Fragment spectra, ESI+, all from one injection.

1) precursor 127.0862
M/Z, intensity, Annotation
52.9997, 43, 
54.0325, 100, C3H4N+ loss of C3H7NO
55.0523, 24, 
55.9570, 5, 
59.9310, 10, 
67.0421, 32, 
68.0480, 18, C4H6N+ loss of C2H5NO
69.0511, 12, 
80.0509, 17, 
Best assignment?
C6H11N2O+; most likely C6H10N2O as [M+H]+. No structure assigned. Retention 31 s.

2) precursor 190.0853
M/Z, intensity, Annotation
51.0218, 68, C4H3+
52.0302, 12, 
56.9636, 13, 
65.0383, 34, C5H5+
67.0400, 15, 
77.0391, 100, C6H5+
80.0491, 14, C5H6N+
83.0236, 12, 
103.0549, 15, C8H7+ loss of C3H5NO2
106.0257, 12, 
What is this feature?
The ion is C11H12NO2+. Retention 48 s.

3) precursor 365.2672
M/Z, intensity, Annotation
55.0534, 71, C4H7+
65.0378, 34, C5H5+
67.0536, 58, C5H7+
81.0675, 41, 
91.0530, 53, C7H7+
93.0681, 39, C7H9+
105.0680, 100, C8H9+
116.0588, 40, 
128.0603, 37, 
129.0688, 80, C10H9+
What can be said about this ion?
The ion is C22H37O4+. Retention 86 s.

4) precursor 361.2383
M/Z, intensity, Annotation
55.0163, 18, C3H3O+
67.0541, 31, C5H7+
77.0382, 26, C6H5+
79.0538, 34, C6H7+
81.0696, 28, C6H9+
91.0545, 100, C7H7+
105.0694, 42, C8H9+
128.0616, 43, 
141.0671, 17, 
142.0753, 20, 
What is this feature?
C22H33O4+; most likely C22H32O4 as [M+H]+. No structure assigned. Retention 98 s.

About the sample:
Sample origin: Antarctic bacteria
Acquired on: Agilent QTOF
Data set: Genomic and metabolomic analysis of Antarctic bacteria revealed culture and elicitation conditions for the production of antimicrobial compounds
Keywords: Metabolome, Antarctic, Bacteria
